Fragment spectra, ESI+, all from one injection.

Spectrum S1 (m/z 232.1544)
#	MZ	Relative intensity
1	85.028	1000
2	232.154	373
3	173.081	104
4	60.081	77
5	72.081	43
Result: [M+H]+ of CAR 4:0, C11H21NO4 (rule-based lipid annotation). RT = 0.7 min.
Assigned peaks: 60.081 C3H10N+; 72.081 C4H10N+; 85.028 C4H5O2+; 173.081 C8H13O4+ (C3H9N lost); 232.154 C11H22NO4+ precursor

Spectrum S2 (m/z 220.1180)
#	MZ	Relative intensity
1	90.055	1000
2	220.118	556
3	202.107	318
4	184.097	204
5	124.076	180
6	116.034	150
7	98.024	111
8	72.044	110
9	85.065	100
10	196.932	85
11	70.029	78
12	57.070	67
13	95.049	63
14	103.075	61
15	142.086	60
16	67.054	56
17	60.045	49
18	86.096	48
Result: [M+H]+, C9H17NO5, C(=O)(NCCC(=O)O)C(O)C(C)(C)CO, pantothenic acid [level 2]. RT = 0.7 min.
Assigned peaks: 57.070 C4H9+; 67.054 C5H7+; 70.029 C3H4NO+; 72.044 C3H6NO+; 85.065 C5H9O+; 86.096 C5H12N+; 90.055 C3H8NO2+; 95.049 C6H7O+; 98.024 C4H4NO2+; 103.075 C5H11O2+ (piece *C(O)C(C)(C)CO); 116.034 C4H6NO3+ (piece *C(=O)NCCC(=O)O); 124.076 C7H10NO+ (C2H8O4 lost); 142.086 C7H12NO2+ (C2H6O3 lost); 184.097 C9H14NO3+ (2 H2O lost); 202.107 C9H16NO4+ (H2O lost); 220.118 C9H18NO5+ precursor

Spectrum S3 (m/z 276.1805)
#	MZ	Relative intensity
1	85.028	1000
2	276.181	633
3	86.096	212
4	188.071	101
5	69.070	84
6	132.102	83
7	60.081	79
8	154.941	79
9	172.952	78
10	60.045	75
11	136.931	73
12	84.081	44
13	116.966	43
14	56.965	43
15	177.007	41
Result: Fragments are those of a acylcarnitine. Mass fits CAR 6:0;O, C13H25NO5, as [M+H]+. Only the carbons, unsaturation and extra oxygens of the chain are known. RT = 0.8 min.
Assigned peaks: 60.045 C2H6NO+; 60.081 C3H10N+; 69.070 C5H9+; 84.081 C5H10N+; 85.028 C4H5O2+; 86.096 C5H12N+; 132.102 C6H14NO2+; 276.181 C13H26NO5+ precursor

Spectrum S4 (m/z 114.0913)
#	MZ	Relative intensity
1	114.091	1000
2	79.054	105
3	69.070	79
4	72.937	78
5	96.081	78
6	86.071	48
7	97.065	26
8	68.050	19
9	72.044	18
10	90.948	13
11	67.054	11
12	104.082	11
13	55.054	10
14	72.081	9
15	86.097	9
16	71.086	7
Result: Ion C6H12NO+, likely [M+H]+ of C6H11NO; structure open. Estimated probability 0.77. RT = 0.8 min.
Structure candidates, most likely first: 36% Caprolactam, OC1=NCCCCC1 as [M+H]+; 4% Aminocaproic acid, NCCCCCC(=O)O as [M+H-H2O]+; 60% none of these
Assigned peaks: 55.054 C4H7+ (C2H5NO lost); 67.054 C5H7+ (CH5NO lost); 68.050 C4H6N+ (C2H6O lost); 69.070 C5H9+ (CH3NO lost); 71.086 C5H11+ (HNCO lost); 72.044 C3H6NO+ (C3H6 lost); 72.081 C4H10N+ (C2H2O lost); 79.054 C6H7+ (H2O + NH3 lost); 86.097 C5H12N+ (CO lost); 96.081 C6H10N+ (H2O lost); 97.065 C6H9O+ (NH3 lost); 114.091 C6H12NO+ precursor

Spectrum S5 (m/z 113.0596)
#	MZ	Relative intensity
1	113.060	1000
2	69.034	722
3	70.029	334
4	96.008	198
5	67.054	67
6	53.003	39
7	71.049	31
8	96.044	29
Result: Ion formula C6H9O2+; adduct and structure open. Class: Carboxylic acids and derivatives. Estimated probability 0.99. RT = 0.8 min.
Structure candidates for C6H10O3 [M+H-H2O]+, most likely first: 30% (Hydroxyethyl)methacrylate, C=C(C)C(=O)OCCO; 70% none of these
Assigned peaks: 53.003 C3HO+ (C3H8O lost); 67.054 C5H7+ (CH2O2 lost); 69.034 C4H5O+ (C2H4O lost); 71.049 C4H7O+ (C2H2O lost); 113.060 C6H9O2+ precursor

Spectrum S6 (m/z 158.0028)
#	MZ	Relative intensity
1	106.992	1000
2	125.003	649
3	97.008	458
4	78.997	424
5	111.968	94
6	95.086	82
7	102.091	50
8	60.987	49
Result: Unknown. RT = 0.9 min

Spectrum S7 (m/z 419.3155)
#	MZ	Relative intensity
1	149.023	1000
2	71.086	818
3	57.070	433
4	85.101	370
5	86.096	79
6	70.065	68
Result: Formula only (level 4): C26H42O4, [M+H]+. RT = 1.0 min.
Assigned peaks: 57.070 C4H9+; 71.086 C5H11+; 85.101 C6H13+; 149.023 C8H5O3+

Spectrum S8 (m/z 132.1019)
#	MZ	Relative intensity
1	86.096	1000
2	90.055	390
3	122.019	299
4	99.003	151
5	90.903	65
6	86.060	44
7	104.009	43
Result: Ion C6H14NO2+, likely [M+H]+ of C6H13NO2; structure open. Class: Carboxylic acids and derivatives. Estimated probability 0.99. RT = 1.1 min.
Structure candidates for C6H13NO2 [M+H]+, most likely first: 21% Leucine, CC(C)CC(N)C(=O)O; 13% Isoleucine, CCC(C)C(N)C(=O)O; 3% Norleucine, CCCCC(N)C(=O)O; 63% none of these
Assigned peaks: 86.060 C4H8NO+ (C2H6O lost); 86.096 C5H12N+ (CH2O2 lost); 90.055 C3H8NO2+ (C3H6 lost)

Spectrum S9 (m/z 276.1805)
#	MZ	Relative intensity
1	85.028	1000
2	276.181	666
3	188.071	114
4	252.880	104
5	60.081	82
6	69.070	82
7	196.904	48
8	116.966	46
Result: Lipid: CAR 6:0;O (C13H25NO5, [M+H]+). The places of the oxygens and of any double bond are not determined. RT = 1.2 min.
Assigned peaks: 60.081 C3H10N+; 69.070 C5H9+; 85.028 C4H5O2+; 276.181 C13H26NO5+ precursor

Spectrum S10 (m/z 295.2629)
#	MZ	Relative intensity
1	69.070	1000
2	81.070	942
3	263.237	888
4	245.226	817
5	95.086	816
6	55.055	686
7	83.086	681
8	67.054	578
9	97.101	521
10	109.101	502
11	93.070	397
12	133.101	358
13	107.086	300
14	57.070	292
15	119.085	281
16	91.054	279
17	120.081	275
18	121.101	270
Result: FA 18:1;O methyl ester, C19H36O3, [M+H-H2O]+ (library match). The places of the oxygens and of any double bond are not determined. Compound class: fatty acid ester. RT = 1.3 min.
Assigned peaks: 55.055 C4H7+; 57.070 C4H9+; 67.054 C5H7+; 69.070 C5H9+; 81.070 C6H9+; 83.086 C6H11+; 91.054 C7H7+; 93.070 C7H9+; 95.086 C7H11+; 97.101 C7H13+; 107.086 C8H11+; 109.101 C8H13+; 119.085 C9H11+; 121.101 C9H13+; 133.101 C10H13+; 245.226 C18H29+ (CH6O2 lost); 263.237 C18H31O+ (CH4O lost)

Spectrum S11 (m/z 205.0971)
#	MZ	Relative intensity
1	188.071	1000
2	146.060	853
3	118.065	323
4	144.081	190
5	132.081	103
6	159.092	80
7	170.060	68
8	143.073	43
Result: Level 2: Tryptophan | C11H12N2O2 | [M+H]+ | C(N)(Cc1c[nH]c2ccccc12)C(=O)O Isomers are not excluded. RT = 1.3 min.
Assigned peaks: 118.065 C8H8N+ (piece *c1c[nH]c2ccccc12); 132.081 C9H10N+ (piece *Cc1c[nH]c2ccccc12); 144.081 C10H10N+ (CH3NO2 lost); 146.060 C9H8NO+ (C2H5NO lost); 159.092 C10H11N2+ tryptophan immonium; 170.060 C11H8NO+ (H2O + NH3 lost); 188.071 C11H10NO2+ (NH3 lost)

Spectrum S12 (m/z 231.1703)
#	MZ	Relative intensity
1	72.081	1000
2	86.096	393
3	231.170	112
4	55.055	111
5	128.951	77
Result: Tentative: ValylIsoleucine (C11H22N2O3, [M+H]+), CCC(C)C(NC(=O)C(N)C(C)C)C(=O)O, or a close isomer. RT = 1.3 min.
Assigned peaks: 55.055 C4H7+; 72.081 C4H10N+; 86.096 C5H12N+; 231.170 C11H23N2O3+ precursor

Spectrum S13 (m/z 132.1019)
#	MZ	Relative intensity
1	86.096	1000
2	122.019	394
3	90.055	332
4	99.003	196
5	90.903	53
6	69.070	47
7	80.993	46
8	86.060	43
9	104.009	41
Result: Ion C6H14NO2+, likely [M+H]+ of C6H13NO2; structure open. Class: Carboxylic acids and derivatives. Estimated probability 0.99. RT = 1.4 min.
Structure candidates for C6H13NO2 [M+H]+, most likely first: 21% Leucine, CC(C)CC(N)C(=O)O; 13% Isoleucine, CCC(C)C(N)C(=O)O; 3% Norleucine, CCCCC(N)C(=O)O; 63% none of these
Assigned peaks: 69.070 C5H9+ (CH5NO2 lost); 86.060 C4H8NO+ (C2H6O lost); 86.096 C5H12N+ (CH2O2 lost); 90.055 C3H8NO2+ (C3H6 lost)

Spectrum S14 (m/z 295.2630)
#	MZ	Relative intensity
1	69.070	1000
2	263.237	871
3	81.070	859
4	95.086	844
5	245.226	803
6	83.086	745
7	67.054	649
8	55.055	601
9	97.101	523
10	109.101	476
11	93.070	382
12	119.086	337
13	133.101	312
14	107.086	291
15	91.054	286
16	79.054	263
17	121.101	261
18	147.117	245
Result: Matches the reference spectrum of FA 18:1;O methyl ester: C19H36O3, ion [M+H-H2O]+. Class: fatty acid ester. RT = 1.6 min.
Assigned peaks: 55.055 C4H7+; 67.054 C5H7+; 69.070 C5H9+; 79.054 C6H7+; 81.070 C6H9+; 83.086 C6H11+; 91.054 C7H7+; 93.070 C7H9+; 95.086 C7H11+; 97.101 C7H13+; 107.086 C8H11+; 109.101 C8H13+; 119.086 C9H11+; 121.101 C9H13+; 133.101 C10H13+; 147.117 C11H15+; 245.226 C18H29+ (CH6O2 lost); 263.237 C18H31O+ (CH4O lost)

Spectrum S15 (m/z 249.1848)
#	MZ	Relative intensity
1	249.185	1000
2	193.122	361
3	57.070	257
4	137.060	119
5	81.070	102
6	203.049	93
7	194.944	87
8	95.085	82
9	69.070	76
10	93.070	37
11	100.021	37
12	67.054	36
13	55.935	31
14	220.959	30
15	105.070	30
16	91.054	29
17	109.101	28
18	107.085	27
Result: Ion C16H25O2+, likely [M+H]+ of C16H24O2; structure open. Estimated probability 0.92. RT = 1.7 min.
Structure candidates for C16H24O2 [M+H]+, most likely first: 33% 3',5'-Bis(tert-butyl)-4'-hydroxyacetophenone, CC(=O)c1cc(C(C)(C)C)c(O)c(C(C)(C)C)c1; 67% none of these
Assigned peaks: 57.070 C4H9+; 67.054 C5H7+; 69.070 C5H9+; 81.070 C6H9+; 91.054 C7H7+; 93.070 C7H9+; 95.085 C7H11+; 105.070 C8H9+; 107.085 C8H11+; 109.101 C8H13+; 137.060 C8H9O2+; 193.122 C12H17O2+ (C4H8 lost); 249.185 C16H25O2+ precursor

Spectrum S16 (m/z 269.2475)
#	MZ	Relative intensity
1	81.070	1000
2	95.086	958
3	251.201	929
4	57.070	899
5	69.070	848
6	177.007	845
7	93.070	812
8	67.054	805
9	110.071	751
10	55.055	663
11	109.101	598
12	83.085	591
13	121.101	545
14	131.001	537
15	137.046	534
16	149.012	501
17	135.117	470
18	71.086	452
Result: Ion formula C17H33O2+; adduct and structure open. Estimated probability 1.00. RT = 1.8 min.
Assigned peaks: 55.055 C4H7+; 57.070 C4H9+; 67.054 C5H7+; 69.070 C5H9+; 71.086 C5H11+; 81.070 C6H9+; 83.085 C6H11+; 93.070 C7H9+; 95.086 C7H11+; 109.101 C8H13+; 121.101 C9H13+; 135.117 C10H15+

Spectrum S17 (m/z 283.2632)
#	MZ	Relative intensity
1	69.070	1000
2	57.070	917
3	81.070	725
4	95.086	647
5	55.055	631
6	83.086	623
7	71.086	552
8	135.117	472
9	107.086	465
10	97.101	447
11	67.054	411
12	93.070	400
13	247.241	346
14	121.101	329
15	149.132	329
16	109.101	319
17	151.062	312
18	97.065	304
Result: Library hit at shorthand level: FA 18:1 | C18H34O2 | [M+H]+. Class: fatty acid. RT = 1.9 min.
Assigned peaks: 55.055 C4H7+; 57.070 C4H9+; 67.054 C5H7+; 69.070 C5H9+; 71.086 C5H11+; 81.070 C6H9+; 83.086 C6H11+; 93.070 C7H9+; 95.086 C7H11+; 97.065 C6H9O+; 97.101 C7H13+; 107.086 C8H11+; 109.101 C8H13+; 121.101 C9H13+; 135.117 C10H15+; 149.132 C11H17+; 247.241 C18H31+ (2 H2O lost)

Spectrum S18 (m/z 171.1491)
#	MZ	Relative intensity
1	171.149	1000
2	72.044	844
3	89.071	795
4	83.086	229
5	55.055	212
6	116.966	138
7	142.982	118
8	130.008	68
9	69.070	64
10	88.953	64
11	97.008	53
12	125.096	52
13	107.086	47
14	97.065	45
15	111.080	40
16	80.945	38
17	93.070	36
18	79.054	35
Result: Ion C9H19N2O+, likely [M+H]+ of C9H18N2O; structure open. Estimated probability 0.90. RT = 2.0 min.
Structure candidates for C9H18N2O [M+H]+, most likely first: 32% 3-Cyclohexyl-1,1-dimethylurea, CN(C)C(=O)NC1CCCCC1; 68% none of these
Assigned peaks: 55.055 C4H7+; 69.070 C5H9+; 72.044 C3H6NO+ (C6H13N lost); 79.054 C6H7+ (C3H12N2O lost); 83.086 C6H11+ (C3H8N2O lost); 89.071 C3H9N2O+ (C6H10 lost); 93.070 C7H9+ (C2H10N2O lost); 97.065 C6H9O+ (C3H10N2 lost); 107.086 C8H11+ (CH8N2O lost); 111.080 C7H11O+ (C2H8N2 lost); 125.096 C8H13O+ (CH6N2 lost); 171.149 C9H19N2O+ precursor

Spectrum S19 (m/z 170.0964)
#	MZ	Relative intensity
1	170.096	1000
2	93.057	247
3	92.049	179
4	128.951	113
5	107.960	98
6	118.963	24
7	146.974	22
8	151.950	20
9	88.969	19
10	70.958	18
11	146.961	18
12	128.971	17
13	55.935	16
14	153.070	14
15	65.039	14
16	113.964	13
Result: Ion formula C12H12N+; adduct and structure open. Class: Benzene and substituted derivatives. Estimated probability 1.00. RT = 2.0 min.
Assigned peaks: 65.039 C5H5+; 92.049 C6H6N+ (C6H6 lost); 93.057 C6H7N+•; 153.070 C12H9+ (NH3 lost); 170.096 C12H12N+ precursor

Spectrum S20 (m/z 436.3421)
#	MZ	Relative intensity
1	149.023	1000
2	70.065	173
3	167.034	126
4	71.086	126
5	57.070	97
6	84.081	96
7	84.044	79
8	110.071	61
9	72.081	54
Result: Ion C26H46NO4+, likely [M+NH4]+ of C26H42O4; structure open. Class: Benzene and substituted derivatives. Estimated probability 0.99. RT = 2.0 min.
Assigned peaks: 57.070 C4H9+; 71.086 C5H11+; 149.023 C8H5O3+; 167.034 C8H7O4+

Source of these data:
Species: Mus musculus
MS platform: Q Exactive
Preparation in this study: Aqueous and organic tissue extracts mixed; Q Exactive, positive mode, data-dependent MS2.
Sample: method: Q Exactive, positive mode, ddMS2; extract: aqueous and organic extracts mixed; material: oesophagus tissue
Study: Mice GIMap Oesophagus Positive
Accession: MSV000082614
